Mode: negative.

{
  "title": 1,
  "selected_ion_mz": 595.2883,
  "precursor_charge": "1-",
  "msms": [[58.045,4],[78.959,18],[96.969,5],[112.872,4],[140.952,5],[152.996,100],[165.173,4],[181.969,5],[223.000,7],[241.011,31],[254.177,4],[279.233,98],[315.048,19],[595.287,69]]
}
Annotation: lysophosphatidylinositol; LPI 18:2; C27H49O12P; [M-H]-. RT 4.5 min. CE 30.
Fragment ions: 78.959 O3P- | 96.969 H2O4P- | 152.996 C3H6O5P- | 223.000 C6H8O7P- | 241.011 C6H10O8P- | 279.233 C18H31O2- | 315.048 C9H16O10P- | 595.287 C27H48O12P- precursor

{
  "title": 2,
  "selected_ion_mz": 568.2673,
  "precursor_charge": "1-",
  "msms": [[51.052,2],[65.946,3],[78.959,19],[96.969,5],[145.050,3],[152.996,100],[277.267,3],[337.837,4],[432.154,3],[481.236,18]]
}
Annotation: Composition C28H43NO9P-; not identified further. Class: Glycerophospholipids. Confidence 1.00. RT 4.6 min. CE 30.
Fragment ions: 78.959 O3P- | 96.969 H2O4P- | 152.996 C3H6O5P- | 481.236 C25H38O7P- (loss of C3H5NO2)

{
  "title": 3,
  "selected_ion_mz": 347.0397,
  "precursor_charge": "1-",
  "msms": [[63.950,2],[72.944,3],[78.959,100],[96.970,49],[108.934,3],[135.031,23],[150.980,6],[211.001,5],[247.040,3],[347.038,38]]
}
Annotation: Neutral formula C10H13N4O8P ([M-H]-); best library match Inosine-5'-monophosphate, SMILES O=c1[nH]cnc2c1ncn2C1OC(COP(=O)(O)O)C(O)C1O. Compound class: Nucleosides, nucleotides, and analogues / Purine nucleotides. RT 3.7 min. CE 30.
Fragment ions: 78.959 O3P- metaphosphate | 96.970 H2O4P- dihydrogen phosphate | 135.031 C5H3N4O- (piece *n1cnc2c(=O)[nH]cnc21) | 150.980 C3H4O5P- | 211.001 C5H8O7P- (piece *C1OC(COP(=O)(O)O)C(O)C1O) | 347.038 C10H12N4O8P- precursor

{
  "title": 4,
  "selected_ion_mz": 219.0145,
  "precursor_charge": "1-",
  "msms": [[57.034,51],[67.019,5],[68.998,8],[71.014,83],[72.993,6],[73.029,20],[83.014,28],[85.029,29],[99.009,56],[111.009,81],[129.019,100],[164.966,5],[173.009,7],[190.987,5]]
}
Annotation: Composition C7H7O8-; not identified further. Confidence 0.99. RT 3.7 min. CE 30.
Fragment ions: 57.034 C3H5O- | 67.019 C4H3O- | 68.998 C3HO2- | 71.014 C3H3O2- | 72.993 C2HO3- | 73.029 C3H5O2- | 83.014 C4H3O2- | 85.029 C4H5O2- | 99.009 C4H3O3- | 111.009 C5H3O3- | 129.019 C5H5O4- (loss of C2H2O4) | 173.009 C6H5O6- (loss of CH2O2)

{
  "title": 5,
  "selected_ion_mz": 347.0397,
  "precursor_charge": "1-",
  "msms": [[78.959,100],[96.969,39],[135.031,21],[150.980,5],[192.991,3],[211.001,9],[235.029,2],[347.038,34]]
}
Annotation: [M-H]-, C10H13N4O8P, O=c1[nH]cnc2c1ncn2C1OC(COP(=O)(O)O)C(O)C1O, Inosine-5'-monophosphate [level 2]. Class: Nucleosides, nucleotides, and analogues / Purine nucleotides. RT 3.0 min. CE 30.
Fragment ions: 78.959 O3P- metaphosphate | 96.969 H2O4P- dihydrogen phosphate | 135.031 C5H3N4O- (piece *n1cnc2c(=O)[nH]cnc21) | 150.980 C3H4O5P- | 211.001 C5H8O7P- (piece *C1OC(COP(=O)(O)O)C(O)C1O) | 347.038 C10H12N4O8P- precursor

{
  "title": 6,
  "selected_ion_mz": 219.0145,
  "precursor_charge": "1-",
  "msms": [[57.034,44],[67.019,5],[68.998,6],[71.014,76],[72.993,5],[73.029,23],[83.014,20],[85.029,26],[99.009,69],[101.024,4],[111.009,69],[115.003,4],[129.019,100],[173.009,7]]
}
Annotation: Composition C7H7O8-; not identified further. Confidence 0.99. RT 3.8 min. CE 30.
Fragment ions: 57.034 C3H5O- | 67.019 C4H3O- | 68.998 C3HO2- | 71.014 C3H3O2- | 72.993 C2HO3- | 73.029 C3H5O2- | 83.014 C4H3O2- | 85.029 C4H5O2- | 99.009 C4H3O3- | 101.024 C4H5O3- | 111.009 C5H3O3- | 115.003 C4H3O4- | 129.019 C5H5O4- (loss of C2H2O4) | 173.009 C6H5O6- (loss of CH2O2)

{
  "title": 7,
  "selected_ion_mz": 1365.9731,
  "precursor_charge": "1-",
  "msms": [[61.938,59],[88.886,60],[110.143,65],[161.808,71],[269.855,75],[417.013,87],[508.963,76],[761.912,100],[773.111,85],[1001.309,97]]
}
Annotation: No confident match or formula. RT 3.3 min. CE 30.

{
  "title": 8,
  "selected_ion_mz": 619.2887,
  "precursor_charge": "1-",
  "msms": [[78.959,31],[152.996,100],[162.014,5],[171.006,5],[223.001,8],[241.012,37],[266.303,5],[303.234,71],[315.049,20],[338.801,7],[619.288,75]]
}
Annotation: lysophosphatidylinositol; LPI 20:4; C29H49O12P; [M-H]-. RT 4.3 min. CE 30.
Fragment ions: 78.959 O3P- | 152.996 C3H6O5P- | 171.006 C3H8O6P- | 223.001 C6H8O7P- | 241.012 C6H10O8P- | 303.234 C20H31O2- | 315.049 C9H16O10P- | 619.288 C29H48O12P- precursor

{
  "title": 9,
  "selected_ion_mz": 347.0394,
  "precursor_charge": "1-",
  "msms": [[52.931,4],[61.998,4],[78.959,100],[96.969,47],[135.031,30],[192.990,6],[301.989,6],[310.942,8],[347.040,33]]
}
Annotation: Best structure, with high confidence: Inosine-5'-monophosphate, O=c1nc[nH]c2c1ncn2C1OC(COP(=O)(O)O)C(O)C1O (C10H13N4O8P, [M-H]-). Class: Purine nucleotides. Confidence 0.90. RT 4.4 min. CE 30.
Fragment ions: 78.959 O3P- metaphosphate | 96.969 H2O4P- dihydrogen phosphate | 135.031 C5H3N4O- (piece *n1cnc2c(=O)nc[nH]c21) | 192.990 C5H6O6P- | 347.040 C10H12N4O8P- precursor
Possible structures for C10H13N4O8P [M-H]- (probability): Inosine-5'-monophosphate, O=c1nc[nH]c2c1ncn2C1OC(COP(=O)(O)O)C(O)C1O, p=90% | other, p=10%

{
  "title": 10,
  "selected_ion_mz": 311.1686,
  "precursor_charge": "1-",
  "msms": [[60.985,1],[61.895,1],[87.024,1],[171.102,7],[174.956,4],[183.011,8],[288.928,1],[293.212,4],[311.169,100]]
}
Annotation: C17H27O3S-; most likely C17H28O3S as [M-H]-. No structure assigned. Class: Benzene and substituted derivatives. Confidence 0.92. RT 4.1 min. CE 30.
Fragment ions: 171.102 C9H15O3- | 183.011 C8H7O3S- | 311.169 C17H27O3S- precursor
Possible structures for C17H28O3S [M-H]- (probability): 4-undecan-2-ylbenzenesulfonic acid, CCCCCCCCCC(C)c1ccc(S(=O)(=O)O)cc1, p=8% | 4-undecan-3-ylbenzenesulfonic acid, CCCCCCCCC(CC)c1ccc(S(=O)(=O)O)cc1, p=6% | other, p=86%

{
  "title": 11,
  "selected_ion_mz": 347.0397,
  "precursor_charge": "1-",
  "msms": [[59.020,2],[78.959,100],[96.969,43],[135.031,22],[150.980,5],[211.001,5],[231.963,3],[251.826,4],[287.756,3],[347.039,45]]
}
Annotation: Level 2: Inosine-5'-monophosphate | C10H13N4O8P | [M-H]- | O=c1[nH]cnc2c1ncn2C1OC(COP(=O)(O)O)C(O)C1O. Belongs to Nucleosides, nucleotides, and analogues / Purine nucleotides. RT 3.6 min. CE 30.
Fragment ions: 78.959 O3P- metaphosphate | 96.969 H2O4P- dihydrogen phosphate | 135.031 C5H3N4O- (piece *n1cnc2c(=O)[nH]cnc21) | 150.980 C3H4O5P- | 211.001 C5H8O7P- (piece *C1OC(COP(=O)(O)O)C(O)C1O) | 347.039 C10H12N4O8P- precursor

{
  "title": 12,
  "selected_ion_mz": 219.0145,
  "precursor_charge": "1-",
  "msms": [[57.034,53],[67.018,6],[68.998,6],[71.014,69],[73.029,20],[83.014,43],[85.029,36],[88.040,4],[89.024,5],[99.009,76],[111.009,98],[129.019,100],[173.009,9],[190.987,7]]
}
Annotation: Composition C7H7O8-; not identified further. Confidence 0.99. RT 3.0 min. CE 30.
Fragment ions: 57.034 C3H5O- | 67.018 C4H3O- | 68.998 C3HO2- | 71.014 C3H3O2- | 73.029 C3H5O2- | 83.014 C4H3O2- | 85.029 C4H5O2- | 89.024 C3H5O3- | 99.009 C4H3O3- | 111.009 C5H3O3- | 129.019 C5H5O4- (loss of C2H2O4) | 173.009 C6H5O6- (loss of CH2O2)

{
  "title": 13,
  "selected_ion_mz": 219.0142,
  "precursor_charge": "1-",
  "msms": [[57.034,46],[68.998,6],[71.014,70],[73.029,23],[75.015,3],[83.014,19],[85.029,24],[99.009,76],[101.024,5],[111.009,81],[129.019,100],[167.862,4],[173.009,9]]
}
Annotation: Composition C7H7O8-; not identified further. Confidence 0.99. RT 4.5 min. CE 30.
Fragment ions: 57.034 C3H5O- | 68.998 C3HO2- | 71.014 C3H3O2- | 73.029 C3H5O2- | 83.014 C4H3O2- | 85.029 C4H5O2- | 99.009 C4H3O3- | 101.024 C4H5O3- | 111.009 C5H3O3- | 129.019 C5H5O4- (loss of C2H2O4) | 173.009 C6H5O6- (loss of CH2O2)

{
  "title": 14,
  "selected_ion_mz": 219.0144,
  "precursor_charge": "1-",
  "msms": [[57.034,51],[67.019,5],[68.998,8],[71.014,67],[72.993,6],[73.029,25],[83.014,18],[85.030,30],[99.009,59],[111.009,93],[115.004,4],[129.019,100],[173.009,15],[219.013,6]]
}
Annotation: Composition C7H7O8-; not identified further. Confidence 0.99. RT 4.0 min. CE 30.
Fragment ions: 57.034 C3H5O- | 67.019 C4H3O- | 68.998 C3HO2- | 71.014 C3H3O2- | 72.993 C2HO3- | 73.029 C3H5O2- | 83.014 C4H3O2- | 85.030 C4H5O2- | 99.009 C4H3O3- | 111.009 C5H3O3- | 115.004 C4H3O4- | 129.019 C5H5O4- (loss of C2H2O4) | 173.009 C6H5O6- (loss of CH2O2) | 219.013 C7H7O8- precursor

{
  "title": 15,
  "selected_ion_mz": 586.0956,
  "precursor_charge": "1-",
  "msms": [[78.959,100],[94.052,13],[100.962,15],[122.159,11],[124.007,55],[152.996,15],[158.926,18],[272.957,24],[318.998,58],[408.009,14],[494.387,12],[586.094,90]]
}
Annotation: Not annotated. RT 2.7 min. CE 30.

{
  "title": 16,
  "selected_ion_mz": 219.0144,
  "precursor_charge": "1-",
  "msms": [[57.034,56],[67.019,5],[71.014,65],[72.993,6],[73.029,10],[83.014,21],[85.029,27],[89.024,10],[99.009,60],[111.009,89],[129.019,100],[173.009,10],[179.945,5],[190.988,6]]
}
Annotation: Composition C7H7O8-; not identified further. Confidence 0.99. RT 3.3 min. CE 30.
Fragment ions: 57.034 C3H5O- | 67.019 C4H3O- | 71.014 C3H3O2- | 72.993 C2HO3- | 73.029 C3H5O2- | 83.014 C4H3O2- | 85.029 C4H5O2- | 89.024 C3H5O3- | 99.009 C4H3O3- | 111.009 C5H3O3- | 129.019 C5H5O4- (loss of C2H2O4) | 173.009 C6H5O6- (loss of CH2O2)

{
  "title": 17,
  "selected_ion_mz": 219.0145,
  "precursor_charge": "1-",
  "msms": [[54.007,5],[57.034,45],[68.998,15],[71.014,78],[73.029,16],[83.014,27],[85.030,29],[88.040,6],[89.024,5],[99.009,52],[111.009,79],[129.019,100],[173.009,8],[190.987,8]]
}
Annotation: Composition C7H7O8-; not identified further. Confidence 0.99. RT 2.8 min. CE 30.
Fragment ions: 57.034 C3H5O- | 68.998 C3HO2- | 71.014 C3H3O2- | 73.029 C3H5O2- | 83.014 C4H3O2- | 85.030 C4H5O2- | 89.024 C3H5O3- | 99.009 C4H3O3- | 111.009 C5H3O3- | 129.019 C5H5O4- (loss of C2H2O4) | 173.009 C6H5O6- (loss of CH2O2)

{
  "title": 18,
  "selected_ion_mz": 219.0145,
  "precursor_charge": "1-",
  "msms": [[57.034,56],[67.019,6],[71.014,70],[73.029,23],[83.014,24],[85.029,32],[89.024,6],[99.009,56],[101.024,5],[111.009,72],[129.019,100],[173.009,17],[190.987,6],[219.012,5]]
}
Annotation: Composition C7H7O8-; not identified further. Confidence 0.99. RT 3.1 min. CE 30.
Fragment ions: 57.034 C3H5O- | 67.019 C4H3O- | 71.014 C3H3O2- | 73.029 C3H5O2- | 83.014 C4H3O2- | 85.029 C4H5O2- | 89.024 C3H5O3- | 99.009 C4H3O3- | 101.024 C4H5O3- | 111.009 C5H3O3- | 129.019 C5H5O4- (loss of C2H2O4) | 173.009 C6H5O6- (loss of CH2O2) | 219.012 C7H7O8- precursor

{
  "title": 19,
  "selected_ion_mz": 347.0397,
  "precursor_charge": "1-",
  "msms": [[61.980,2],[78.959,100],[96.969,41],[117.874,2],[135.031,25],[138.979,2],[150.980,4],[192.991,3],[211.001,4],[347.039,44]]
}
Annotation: Inosine-5'-monophosphate, C10H13N4O8P, [M-H]-, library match (level 2). SMILES O=c1[nH]cnc2c1ncn2C1OC(COP(=O)(O)O)C(O)C1O. Belongs to Nucleosides, nucleotides, and analogues > Purine nucleotides. RT 3.2 min. CE 30.
Fragment ions: 78.959 O3P- metaphosphate | 96.969 H2O4P- dihydrogen phosphate | 135.031 C5H3N4O- (piece *n1cnc2c(=O)[nH]cnc21) | 138.979 C2H4O5P- | 150.980 C3H4O5P- | 192.991 C5H6O6P- | 211.001 C5H8O7P- (piece *C1OC(COP(=O)(O)O)C(O)C1O) | 347.039 C10H12N4O8P- precursor

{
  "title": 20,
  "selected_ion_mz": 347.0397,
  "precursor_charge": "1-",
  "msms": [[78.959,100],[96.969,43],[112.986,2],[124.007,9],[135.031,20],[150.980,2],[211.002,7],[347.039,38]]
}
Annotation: Level 2: Inosine-5'-monophosphate | C10H13N4O8P | [M-H]- | O=c1[nH]cnc2c1ncn2C1OC(COP(=O)(O)O)C(O)C1O Stereochemistry is not determined. Compound class: Purine nucleotides. RT 2.7 min. CE 30.
Fragment ions: 78.959 O3P- metaphosphate | 96.969 H2O4P- dihydrogen phosphate | 135.031 C5H3N4O- (piece *n1cnc2c(=O)[nH]cnc21) | 150.980 C3H4O5P- | 347.039 C10H12N4O8P- precursor

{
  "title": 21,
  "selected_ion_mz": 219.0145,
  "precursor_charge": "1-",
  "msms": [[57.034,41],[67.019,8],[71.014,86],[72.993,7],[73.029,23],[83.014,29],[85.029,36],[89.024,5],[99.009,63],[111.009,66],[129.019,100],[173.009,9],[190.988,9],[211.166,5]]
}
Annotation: Composition C7H7O8-; not identified further. Confidence 0.99. RT 3.5 min. CE 30.
Fragment ions: 57.034 C3H5O- | 67.019 C4H3O- | 71.014 C3H3O2- | 72.993 C2HO3- | 73.029 C3H5O2- | 83.014 C4H3O2- | 85.029 C4H5O2- | 89.024 C3H5O3- | 99.009 C4H3O3- | 111.009 C5H3O3- | 129.019 C5H5O4- (loss of C2H2O4) | 173.009 C6H5O6- (loss of CH2O2)

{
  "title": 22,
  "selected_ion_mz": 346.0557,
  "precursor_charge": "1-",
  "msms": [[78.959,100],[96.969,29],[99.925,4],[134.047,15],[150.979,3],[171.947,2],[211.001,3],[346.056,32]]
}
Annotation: adenosine 5'-monophosphate, C10H14N5O7P, [M-H]-, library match (level 2). SMILES C1(O)C(COP(=O)(O)O)OC(n2cnc3c(N)ncnc32)C1O The isomer 3'-AMP (Nc1ncnc2c1ncn2C1OC(CO)C(OP(=O)(O)O)C1O) fits about as well. Compound class: Purine nucleotides. RT 2.9 min. CE 30.
Fragment ions: 78.959 O3P- | 96.969 H2O4P- | 134.047 C5H4N5- | 150.979 C3H4O5P- | 211.001 C5H8O7P- | 346.056 C10H13N5O7P- precursor

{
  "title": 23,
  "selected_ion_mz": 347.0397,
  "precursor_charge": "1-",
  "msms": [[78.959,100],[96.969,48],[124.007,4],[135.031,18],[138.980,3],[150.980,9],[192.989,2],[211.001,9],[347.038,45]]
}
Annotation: [M-H]- of Inosine-5'-monophosphate (C10H13N4O8P); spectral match. [nH]1cnc2c(ncn2C2OC(COP(=O)(O)O)C(O)C2O)c1=O. Compound class: Nucleosides, nucleotides, and analogues / Purine nucleotides. RT 2.9 min. CE 30.
Fragment ions: 78.959 O3P- metaphosphate | 96.969 H2O4P- dihydrogen phosphate | 135.031 C5H3N4O- (piece *n1cnc2c(=O)[nH]cnc21) | 138.980 C2H4O5P- | 150.980 C3H4O5P- | 211.001 C5H8O7P- (piece *C1OC(COP(=O)(O)O)C(O)C1O) | 347.038 C10H12N4O8P- precursor

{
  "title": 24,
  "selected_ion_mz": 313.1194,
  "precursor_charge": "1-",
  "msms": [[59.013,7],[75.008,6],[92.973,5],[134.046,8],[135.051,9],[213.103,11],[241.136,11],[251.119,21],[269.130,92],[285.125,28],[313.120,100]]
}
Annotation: Level 4: C17H18N2O4 | [M-H]-. RT 2.5 min. CE 30.
Fragment ions: 59.013 C2H3O2- | 75.008 C2H3O3- | 134.046 C4H8NO4- | 213.103 C13H13N2O- | 251.119 C16H15N2O- (loss of CH2O3) | 269.130 C16H17N2O2- (loss of CO2) | 285.125 C16H17N2O3- (loss of CO) | 313.120 C17H17N2O4- precursor

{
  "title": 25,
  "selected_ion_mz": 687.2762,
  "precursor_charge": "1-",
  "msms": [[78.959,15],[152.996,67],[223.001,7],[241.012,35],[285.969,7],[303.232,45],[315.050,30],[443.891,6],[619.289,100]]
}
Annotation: No annotation. RT 4.4 min. CE 30.

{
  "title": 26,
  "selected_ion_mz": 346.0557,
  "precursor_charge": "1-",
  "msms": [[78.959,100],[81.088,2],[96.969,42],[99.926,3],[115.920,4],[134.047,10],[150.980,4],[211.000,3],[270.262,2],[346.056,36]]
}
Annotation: [M-H]-, C10H14N5O7P, OC1C(O)C(COP(=O)(O)O)OC1n1cnc2c(N)ncnc21, adenosine 5'-monophosphate [level 2] The spectrum does not separate it from 2'-Deoxyguanosine 5'-monophosphate (Nc1nc(=O)c2ncn(C3CC(O)C(COP(=O)(O)O)O3)c2[nH]1). Belongs to Purine nucleotides. RT 3.0 min. CE 30.
Fragment ions: 78.959 O3P- | 96.969 H2O4P- | 134.047 C5H4N5- | 150.980 C3H4O5P- | 346.056 C10H13N5O7P- precursor

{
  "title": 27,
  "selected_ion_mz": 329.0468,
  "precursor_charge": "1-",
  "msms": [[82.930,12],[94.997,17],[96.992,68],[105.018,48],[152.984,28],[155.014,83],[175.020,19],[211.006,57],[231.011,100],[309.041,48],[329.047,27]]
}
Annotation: Not annotated. RT 3.6 min. CE 30.

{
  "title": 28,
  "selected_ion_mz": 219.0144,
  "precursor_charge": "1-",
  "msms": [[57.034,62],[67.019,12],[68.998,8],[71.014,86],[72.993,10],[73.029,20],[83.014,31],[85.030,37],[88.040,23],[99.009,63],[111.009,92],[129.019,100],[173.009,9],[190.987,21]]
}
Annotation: Composition C7H7O8-; not identified further. Confidence 0.99. RT 2.6 min. CE 30.
Fragment ions: 57.034 C3H5O- | 67.019 C4H3O- | 68.998 C3HO2- | 71.014 C3H3O2- | 72.993 C2HO3- | 73.029 C3H5O2- | 83.014 C4H3O2- | 85.030 C4H5O2- | 99.009 C4H3O3- | 111.009 C5H3O3- | 129.019 C5H5O4- (loss of C2H2O4) | 173.009 C6H5O6- (loss of CH2O2)

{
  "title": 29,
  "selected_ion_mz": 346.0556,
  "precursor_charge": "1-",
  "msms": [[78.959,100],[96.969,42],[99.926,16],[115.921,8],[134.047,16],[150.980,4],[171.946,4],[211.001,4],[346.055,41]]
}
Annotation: Level 2: adenosine 5'-monophosphate | C10H14N5O7P | [M-H]- | Nc1ncnc2c1ncn2C1OC(COP(=O)(O)O)C(O)C1O The isomer 3'-AMP (Nc1ncnc2c1ncn2C1OC(CO)C(OP(=O)(O)O)C1O) fits about as well. Compound class: Nucleosides, nucleotides, and analogues / Purine nucleotides. RT 2.7 min. CE 30.
Fragment ions: 78.959 O3P- | 96.969 H2O4P- | 134.047 C5H4N5- | 150.980 C3H4O5P- | 211.001 C5H8O7P- | 346.055 C10H13N5O7P- precursor

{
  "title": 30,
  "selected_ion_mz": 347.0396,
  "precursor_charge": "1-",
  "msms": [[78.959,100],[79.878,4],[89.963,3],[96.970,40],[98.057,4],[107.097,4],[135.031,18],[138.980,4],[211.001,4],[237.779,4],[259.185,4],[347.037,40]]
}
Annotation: C10H13N4O8P, seen as [M-H]-. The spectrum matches Inosine-5'-monophosphate, c12nc[nH]c(=O)c1ncn2C1OC(COP(=O)(O)O)C(O)C1O (MSI level 2). Class: Nucleosides, nucleotides, and analogues > Purine nucleotides. RT 4.0 min. CE 30.
Fragment ions: 78.959 O3P- metaphosphate | 96.970 H2O4P- dihydrogen phosphate | 135.031 C5H3N4O- (piece *n1cnc2c(=O)[nH]cnc21) | 138.980 C2H4O5P- | 211.001 C5H8O7P- (piece *C1OC(COP(=O)(O)O)C(O)C1O) | 347.037 C10H12N4O8P- precursor

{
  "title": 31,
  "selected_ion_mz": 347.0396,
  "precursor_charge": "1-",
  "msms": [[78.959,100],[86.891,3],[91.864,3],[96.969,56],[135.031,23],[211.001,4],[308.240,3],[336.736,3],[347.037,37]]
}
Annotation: Best structure, with high confidence: Inosine-5'-monophosphate, O=c1nc[nH]c2c1ncn2C1OC(COP(=O)(O)O)C(O)C1O (C10H13N4O8P, [M-H]-). Class: Purine nucleotides. Confidence 0.91. RT 3.4 min. CE 30.
Fragment ions: 78.959 O3P- metaphosphate | 96.969 H2O4P- dihydrogen phosphate | 135.031 C5H3N4O- (piece *n1cnc2c(=O)nc[nH]c21) | 347.037 C10H12N4O8P- precursor
Possible structures for C10H13N4O8P [M-H]- (probability): Inosine-5'-monophosphate, O=c1nc[nH]c2c1ncn2C1OC(COP(=O)(O)O)C(O)C1O, p=91% | other, p=9%

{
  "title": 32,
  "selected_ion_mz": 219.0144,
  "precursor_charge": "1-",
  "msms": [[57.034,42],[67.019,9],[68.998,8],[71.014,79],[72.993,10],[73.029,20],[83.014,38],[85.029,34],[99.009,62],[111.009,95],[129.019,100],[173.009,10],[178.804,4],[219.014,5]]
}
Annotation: Composition C7H7O8-; not identified further. Confidence 0.99. RT 4.3 min. CE 30.
Fragment ions: 57.034 C3H5O- | 67.019 C4H3O- | 68.998 C3HO2- | 71.014 C3H3O2- | 72.993 C2HO3- | 73.029 C3H5O2- | 83.014 C4H3O2- | 85.029 C4H5O2- | 99.009 C4H3O3- | 111.009 C5H3O3- | 129.019 C5H5O4- (loss of C2H2O4) | 173.009 C6H5O6- (loss of CH2O2) | 219.014 C7H7O8- precursor

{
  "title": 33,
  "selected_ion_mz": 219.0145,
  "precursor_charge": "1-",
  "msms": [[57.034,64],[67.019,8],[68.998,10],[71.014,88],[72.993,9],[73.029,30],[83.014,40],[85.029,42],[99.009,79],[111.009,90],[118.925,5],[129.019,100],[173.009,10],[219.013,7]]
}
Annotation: Composition C7H7O8-; not identified further. Confidence 0.99. RT 4.2 min. CE 30.
Fragment ions: 57.034 C3H5O- | 67.019 C4H3O- | 68.998 C3HO2- | 71.014 C3H3O2- | 72.993 C2HO3- | 73.029 C3H5O2- | 83.014 C4H3O2- | 85.029 C4H5O2- | 99.009 C4H3O3- | 111.009 C5H3O3- | 129.019 C5H5O4- (loss of C2H2O4) | 173.009 C6H5O6- (loss of CH2O2) | 219.013 C7H7O8- precursor

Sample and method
Acquired on: Thermo Q Exactive Orbitrap
Run type: pooled QC
Method: negative mode
Run details: chromatography: Reversed phase; Imtakt Cadenza CD-C18 (150 x 2.1mm, 3um); treatment: Control Diet; sample source: Heart; genotype: CHCHD10 S55L Het
Study: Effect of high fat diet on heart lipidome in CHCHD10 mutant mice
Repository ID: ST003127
